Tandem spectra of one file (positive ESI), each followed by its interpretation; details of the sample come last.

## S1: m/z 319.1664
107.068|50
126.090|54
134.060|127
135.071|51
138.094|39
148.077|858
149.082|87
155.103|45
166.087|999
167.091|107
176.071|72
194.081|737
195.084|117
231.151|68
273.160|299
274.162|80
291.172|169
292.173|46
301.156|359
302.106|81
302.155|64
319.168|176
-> C17H23N2O4+; most likely C17H22N2O4 as [M+H]+. No structure assigned. Estimated probability 0.95. It comes off at 2.6 min.
Peak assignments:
- 319.168 = precursor
- 301.156 = C17H21N2O3+
- 291.172 = C16H23N2O3+
- 273.160 = C16H21N2O2+
- 194.081 = C10H12NO3+
- 176.071 = C10H10NO2+
- 166.087 = C9H12NO2+
- 148.077 = C9H10NO+
- 134.060 = C8H8NO+
- 126.090 = C7H12NO+

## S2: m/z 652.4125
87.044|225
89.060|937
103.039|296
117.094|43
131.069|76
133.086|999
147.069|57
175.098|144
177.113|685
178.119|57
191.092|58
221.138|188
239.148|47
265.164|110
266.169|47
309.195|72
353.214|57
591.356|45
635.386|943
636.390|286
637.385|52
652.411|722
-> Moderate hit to HO-PEG14-OH, C(COCCOCCOCCO)OCCOCCOCCOCCOCCOCCOCCOCCOCCOCCO; C28H58O15 as [M+NH4]+. The formula is firmer than the structure. It comes off at 2.4 min.
Peak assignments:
- 652.411 = precursor
- 635.386 = C28H59O15+
- 221.138 = C10H21O5+
- 177.113 = C8H17O4+
- 133.086 = C6H13O3+
- 131.069 = C6H11O3+
- 89.060 = C4H9O2+
- 87.044 = C4H7O2+

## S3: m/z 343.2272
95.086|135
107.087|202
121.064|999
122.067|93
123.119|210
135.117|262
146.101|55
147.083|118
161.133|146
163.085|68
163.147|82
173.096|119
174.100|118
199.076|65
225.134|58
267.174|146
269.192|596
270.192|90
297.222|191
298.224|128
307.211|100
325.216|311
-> C22H31O3+; most likely C22H30O3 as [M+H]+. No structure assigned. Class: Steroids and steroid derivatives. Estimated probability 0.92. It comes off at 3.7 min.
Peak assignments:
- 325.216 = C22H29O2+
- 297.222 = C21H29O+
- 267.174 = C19H23O+
- 199.076 = C13H11O2+
- 173.096 = C12H13O+
- 163.147 = C12H19+
- 161.133 = C12H17+
- 135.117 = C10H15+
- 121.064 = C8H9O+
- 95.086 = C7H11+
Chance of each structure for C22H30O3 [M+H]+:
- 3-oxo-23,24-bisnorchola-1,4-dien-22-oate, CC(C(=O)O)C1CCC2C3CCC4=CC(=O)C=CC4(C)C3CCC12C: 0.34
- none of these: 0.66

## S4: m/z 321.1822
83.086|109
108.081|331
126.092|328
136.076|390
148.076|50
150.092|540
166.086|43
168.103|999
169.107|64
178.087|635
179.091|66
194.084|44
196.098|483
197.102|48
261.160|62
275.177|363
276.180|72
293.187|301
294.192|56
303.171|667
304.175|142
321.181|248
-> C17H25N2O4+; most likely C17H24N2O4 as [M+H]+. No structure assigned. Estimated probability 0.91. It comes off at 2.7 min.
Peak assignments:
- 321.181 = precursor
- 303.171 = C17H23N2O3+
- 293.187 = C16H25N2O3+
- 275.177 = C16H23N2O2+
- 261.160 = C15H21N2O2+
- 196.098 = C10H14NO3+
- 178.087 = C10H12NO2+
- 168.103 = C9H14NO2+
- 166.086 = C9H12NO2+
- 150.092 = C9H12NO+
- 148.076 = C9H10NO+
- 136.076 = C8H10NO+
- 126.092 = C7H12NO+
- 108.081 = C7H10N+
- 83.086 = C6H11+

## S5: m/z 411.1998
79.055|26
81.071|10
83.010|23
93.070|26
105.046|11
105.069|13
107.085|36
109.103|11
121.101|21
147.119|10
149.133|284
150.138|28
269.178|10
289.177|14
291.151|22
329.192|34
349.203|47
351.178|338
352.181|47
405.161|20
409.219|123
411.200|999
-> C19H32NaO8+; most likely C19H32O8 as [M+Na]+. No structure assigned. Class: Carboxylic acids and derivatives. Estimated probability 0.97. It comes off at 3.5 min.
Peak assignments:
- 411.200 = precursor
- 351.178 = C17H28NaO6+
- 329.192 = C15H30NaO6+
- 289.177 = C16H26NaO3+
- 149.133 = C11H17+
- 121.101 = C9H13+
- 107.085 = C8H11+
- 93.070 = C7H9+
- 83.010 = C2H4NaO2+
- 79.055 = C6H7+

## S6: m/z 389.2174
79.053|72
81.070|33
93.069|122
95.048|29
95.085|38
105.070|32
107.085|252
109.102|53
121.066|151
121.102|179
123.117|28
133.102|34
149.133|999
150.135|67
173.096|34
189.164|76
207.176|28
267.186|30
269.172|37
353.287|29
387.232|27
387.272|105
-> C19H33O8+; most likely C19H32O8 as [M+H]+. No structure assigned. Class: Carboxylic acids and derivatives. Estimated probability 0.94. It comes off at 3.5 min.
Peak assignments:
- 189.164 = C14H21+
- 149.133 = C11H17+
- 121.102 = C9H13+
- 109.102 = C8H13+
- 107.085 = C8H11+

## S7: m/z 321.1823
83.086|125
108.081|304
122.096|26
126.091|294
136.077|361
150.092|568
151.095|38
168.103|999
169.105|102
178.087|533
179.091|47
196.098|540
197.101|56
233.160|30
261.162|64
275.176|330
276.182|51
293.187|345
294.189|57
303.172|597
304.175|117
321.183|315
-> C17H25N2O4+; most likely C17H24N2O4 as [M+H]+. No structure assigned. Estimated probability 0.92. It comes off at 2.7 min.
Peak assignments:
- 321.183 = precursor
- 293.187 = C16H25N2O3+
- 275.176 = C16H23N2O2+
- 196.098 = C10H14NO3+
- 178.087 = C10H12NO2+
- 168.103 = C9H14NO2+
- 150.092 = C9H12NO+
- 126.091 = C7H12NO+
- 108.081 = C7H10N+
- 83.086 = C6H11+

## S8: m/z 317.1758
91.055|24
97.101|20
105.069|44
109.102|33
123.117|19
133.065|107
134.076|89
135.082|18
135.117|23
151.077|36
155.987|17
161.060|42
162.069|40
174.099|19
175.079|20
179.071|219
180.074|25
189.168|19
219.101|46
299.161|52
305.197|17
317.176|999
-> Ion formula C19H25O4+; adduct and structure open. Estimated probability 0.99. It comes off at 3.6 min.
Peak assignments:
- 317.176 = precursor
- 219.101 = C13H15O3+
- 179.071 = C10H11O3+
- 161.060 = C10H9O2+
- 135.117 = C10H15+
- 133.065 = C9H9O+
- 123.117 = C9H15+
- 109.102 = C8H13+
- 105.069 = C8H9+
- 97.101 = C7H13+
- 91.055 = C7H7+

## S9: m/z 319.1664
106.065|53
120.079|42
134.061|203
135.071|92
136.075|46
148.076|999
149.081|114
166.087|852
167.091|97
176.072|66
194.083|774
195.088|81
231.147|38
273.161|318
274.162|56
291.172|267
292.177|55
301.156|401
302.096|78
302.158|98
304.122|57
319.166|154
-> C17H23N2O4+; most likely C17H22N2O4 as [M+H]+. No structure assigned. Estimated probability 0.95. It comes off at 2.6 min.
Peak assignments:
- 319.166 = precursor
- 301.156 = C17H21N2O3+
- 291.172 = C16H23N2O3+
- 273.161 = C16H21N2O2+
- 166.087 = C9H12NO2+
- 148.076 = C9H10NO+
- 136.075 = C8H10NO+
- 134.061 = C8H8NO+
- 106.065 = C7H8N+

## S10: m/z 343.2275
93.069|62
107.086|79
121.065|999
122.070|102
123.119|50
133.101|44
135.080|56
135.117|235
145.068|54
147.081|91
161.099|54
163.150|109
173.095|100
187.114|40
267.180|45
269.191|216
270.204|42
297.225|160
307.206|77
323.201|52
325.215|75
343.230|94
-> C22H31O3+; most likely C22H30O3 as [M+H]+. No structure assigned. Class: Steroids and steroid derivatives. Estimated probability 0.96. It comes off at 3.6 min.
Peak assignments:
- 343.230 = precursor
- 325.215 = C22H29O2+
- 307.206 = C22H27O+
- 269.191 = C19H25O+
- 147.081 = C10H11O+
- 135.117 = C10H15+
- 135.080 = C9H11O+
- 133.101 = C10H13+
- 121.065 = C8H9O+
- 107.086 = C8H11+
Chance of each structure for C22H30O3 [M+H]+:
- 3-oxo-23,24-bisnorchola-1,4-dien-22-oate, CC(C(=O)O)C1CCC2C3CCC4=CC(=O)C=CC4(C)C3CCC12C: 0.34
- none of these: 0.66

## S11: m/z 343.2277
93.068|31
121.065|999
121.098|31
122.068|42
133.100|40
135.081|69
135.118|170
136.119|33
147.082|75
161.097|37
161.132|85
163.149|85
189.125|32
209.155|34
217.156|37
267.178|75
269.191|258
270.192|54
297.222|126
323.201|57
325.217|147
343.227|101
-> C22H31O3+; most likely C22H30O3 as [M+H]+. No structure assigned. Class: Steroids and steroid derivatives. Estimated probability 0.96. It comes off at 3.6 min.
Peak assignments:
- 343.227 = precursor
- 325.217 = C22H29O2+
- 297.222 = C21H29O+
- 269.191 = C19H25O+
- 163.149 = C12H19+
- 161.132 = C12H17+
- 135.118 = C10H15+
- 135.081 = C9H11O+
- 121.065 = C8H9O+
Chance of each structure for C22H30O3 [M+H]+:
- 3-oxo-23,24-bisnorchola-1,4-dien-22-oate, CC(C(=O)O)C1CCC2C3CCC4=CC(=O)C=CC4(C)C3CCC12C: 0.34
- none of these: 0.66

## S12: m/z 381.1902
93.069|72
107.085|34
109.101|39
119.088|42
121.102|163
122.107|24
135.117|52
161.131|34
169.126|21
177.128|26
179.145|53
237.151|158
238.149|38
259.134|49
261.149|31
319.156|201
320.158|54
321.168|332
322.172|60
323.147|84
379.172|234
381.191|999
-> C18H30NaO7+; most likely C18H30O7 as [M+Na]+. No structure assigned. Estimated probability 0.96. It comes off at 3.1 min.
Peak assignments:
- 381.191 = precursor
- 323.147 = C15H24NaO6+
- 321.168 = C16H26NaO5+
- 261.149 = C16H21O3+
- 259.134 = C16H19O3+
- 177.128 = C12H17O+
- 135.117 = C10H15+
- 121.102 = C9H13+
- 109.101 = C8H13+
- 107.085 = C8H11+
- 93.069 = C7H9+
Chance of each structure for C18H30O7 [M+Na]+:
- 2-[6-(2,4-diacetyloxybutyl)-3-methyloxan-2-yl]ethyl acetate, CC(=O)OCCC(CC1CCC(C)C(CCOC(C)=O)O1)OC(C)=O: 0.16
- none of these: 0.84

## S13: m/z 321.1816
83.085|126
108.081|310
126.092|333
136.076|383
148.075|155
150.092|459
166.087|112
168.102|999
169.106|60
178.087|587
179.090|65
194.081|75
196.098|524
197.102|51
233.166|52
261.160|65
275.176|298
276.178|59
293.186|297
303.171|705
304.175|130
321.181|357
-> Ion formula C17H25N2O4+; adduct and structure open. Estimated probability 1.00. It comes off at 2.7 min.
Peak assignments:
- 321.181 = precursor
- 303.171 = C17H23N2O3+
- 293.186 = C16H25N2O3+
- 275.176 = C16H23N2O2+
- 261.160 = C15H21N2O2+
- 233.166 = C14H21N2O+
- 196.098 = C10H14NO3+
- 194.081 = C10H12NO3+
- 178.087 = C10H12NO2+
- 168.102 = C9H14NO2+
- 166.087 = C9H12NO2+
- 150.092 = C9H12NO+
- 148.075 = C9H10NO+
- 136.076 = C8H10NO+
- 126.092 = C7H12NO+
- 108.081 = C7H10N+
- 83.085 = C6H11+

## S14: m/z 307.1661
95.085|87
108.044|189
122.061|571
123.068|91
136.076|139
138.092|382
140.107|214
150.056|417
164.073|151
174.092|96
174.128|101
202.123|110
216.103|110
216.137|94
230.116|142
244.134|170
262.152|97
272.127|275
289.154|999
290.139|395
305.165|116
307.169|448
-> Ion formula C16H23N2O4+; adduct and structure open. Estimated probability 0.98. It comes off at 2.6 min.
Peak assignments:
- 290.139 = C16H20NO4+
- 289.154 = C16H21N2O3+
- 272.127 = C16H18NO3+
- 244.134 = C15H18NO2+
- 216.103 = C13H14NO2+
- 202.123 = C13H16NO+
- 174.128 = C12H16N+
- 174.092 = C11H12NO+
- 150.056 = C8H8NO2+
- 140.107 = C8H14NO+
- 138.092 = C8H12NO+
- 136.076 = C8H10NO+
- 122.061 = C7H8NO+
- 108.044 = C6H6NO+
- 95.085 = C7H11+

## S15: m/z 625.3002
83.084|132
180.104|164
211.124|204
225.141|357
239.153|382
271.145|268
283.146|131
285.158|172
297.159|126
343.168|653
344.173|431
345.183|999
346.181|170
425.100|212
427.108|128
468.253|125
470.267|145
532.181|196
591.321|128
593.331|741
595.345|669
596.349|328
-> Not annotated. It comes off at 3.3 min.

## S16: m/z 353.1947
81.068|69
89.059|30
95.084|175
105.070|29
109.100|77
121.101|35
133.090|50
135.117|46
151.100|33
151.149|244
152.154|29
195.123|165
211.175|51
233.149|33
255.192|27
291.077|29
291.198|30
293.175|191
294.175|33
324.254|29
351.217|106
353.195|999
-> C17H30NaO6+; most likely C17H30O6 as [M+Na]+. No structure assigned. Estimated probability 0.94. It comes off at 4.1 min.
Peak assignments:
- 353.195 = precursor
- 293.175 = C17H25O4+
- 255.192 = C13H28NaO3+
- 195.123 = C8H19O5+
- 151.149 = C11H19+
- 135.117 = C10H15+
- 121.101 = C9H13+
- 105.070 = C8H9+
- 89.059 = C4H9O2+
Chance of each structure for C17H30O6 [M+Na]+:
- CCCCCCCCC(OC(C)=O)C(COC(C)=O)OC(C)=O (in silico): 0.05
- 2,2-bis(acetyloxymethyl)nonyl acetate, CCCCCCCC(COC(C)=O)(COC(C)=O)COC(C)=O: 0.05
- none of these: 0.90

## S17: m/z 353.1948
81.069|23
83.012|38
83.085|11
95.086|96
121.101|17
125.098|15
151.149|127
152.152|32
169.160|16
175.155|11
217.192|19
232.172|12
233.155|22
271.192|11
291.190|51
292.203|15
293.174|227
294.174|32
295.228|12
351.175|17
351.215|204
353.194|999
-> C17H30NaO6+; most likely C17H30O6 as [M+Na]+. No structure assigned. Estimated probability 0.96. It comes off at 4.1 min.
Peak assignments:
- 353.194 = precursor
- 293.174 = C17H25O4+
- 271.192 = C15H27O4+
- 233.155 = C15H21O2+
- 151.149 = C11H19+
- 121.101 = C9H13+
- 95.086 = C7H11+
- 83.085 = C6H11+
- 83.012 = C4H3O2+
- 81.069 = C6H9+
Chance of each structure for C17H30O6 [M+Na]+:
- (3,7-diacetyloxy-2,8-dimethylnonan-5-yl) acetate, CC(=O)OC(CC(OC(C)=O)C(C)C)CC(OC(C)=O)C(C)C: 0.11
- 2,2-bis(acetyloxymethyl)nonyl acetate, CCCCCCCC(COC(C)=O)(COC(C)=O)COC(C)=O: 0.11
- none of these: 0.78

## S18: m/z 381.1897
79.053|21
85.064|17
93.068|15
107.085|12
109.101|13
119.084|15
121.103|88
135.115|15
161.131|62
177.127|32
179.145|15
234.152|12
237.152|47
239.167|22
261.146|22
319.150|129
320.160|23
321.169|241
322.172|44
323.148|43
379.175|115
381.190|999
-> C18H30NaO7+; most likely C18H30O7 as [M+Na]+. No structure assigned. Estimated probability 0.98. It comes off at 3.1 min.
Peak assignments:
- 381.190 = precursor
- 319.150 = C16H24NaO5+
- 261.146 = C14H22NaO3+
- 177.127 = C12H17O+
- 109.101 = C8H13+
Chance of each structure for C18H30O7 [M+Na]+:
- 2-[6-(2,4-diacetyloxybutyl)-3-methyloxan-2-yl]ethyl acetate, CC(=O)OCCC(CC1CCC(C)C(CCOC(C)=O)O1)OC(C)=O: 0.16
- none of these: 0.84

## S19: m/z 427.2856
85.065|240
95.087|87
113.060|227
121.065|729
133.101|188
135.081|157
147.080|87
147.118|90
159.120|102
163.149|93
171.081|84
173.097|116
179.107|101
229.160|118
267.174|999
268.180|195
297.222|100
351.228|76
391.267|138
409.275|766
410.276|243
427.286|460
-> C27H39O4+; most likely C27H38O4 as [M+H]+. No structure assigned. Class: Steroids and steroid derivatives. Estimated probability 0.95. It comes off at 4.0 min.
Peak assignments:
- 427.286 = precursor
- 409.275 = C27H37O3+
- 297.222 = C21H29O+
- 267.174 = C19H23O+
- 179.107 = C11H15O2+
- 173.097 = C12H13O+
- 171.081 = C12H11O+
- 163.149 = C12H19+
- 147.080 = C10H11O+
- 135.081 = C9H11O+
- 133.101 = C10H13+
- 121.065 = C8H9O+
- 113.060 = C6H9O2+
- 85.065 = C5H9O+

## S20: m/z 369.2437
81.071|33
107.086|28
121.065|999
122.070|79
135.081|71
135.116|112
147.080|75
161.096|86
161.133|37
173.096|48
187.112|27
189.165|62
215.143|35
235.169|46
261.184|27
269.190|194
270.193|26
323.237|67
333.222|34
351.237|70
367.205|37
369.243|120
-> C24H33O3+; most likely C24H32O3 as [M+H]+. No structure assigned. Class: Steroids and steroid derivatives. Estimated probability 0.96. It comes off at 4.1 min.
Peak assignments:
- 369.243 = precursor
- 323.237 = C23H31O+
- 269.190 = C19H25O+
- 235.169 = C15H23O2+
- 189.165 = C14H21+
- 173.096 = C12H13O+
- 161.096 = C11H13O+
- 147.080 = C10H11O+
- 135.116 = C10H15+
- 135.081 = C9H11O+
- 121.065 = C8H9O+
Chance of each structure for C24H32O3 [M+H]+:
- CC(C=CC(=O)O)C1CCC2C3CCC4=CC(=O)C=CC4(C)C3CCC12C: 0.47
- none of these: 0.53

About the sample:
Source: Homo sapiens
Mass spectrometer: maXis
Study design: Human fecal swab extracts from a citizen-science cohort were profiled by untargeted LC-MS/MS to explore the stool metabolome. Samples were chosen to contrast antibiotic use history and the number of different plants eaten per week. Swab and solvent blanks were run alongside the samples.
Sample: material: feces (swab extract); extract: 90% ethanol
Dataset: AMG 500 09202016
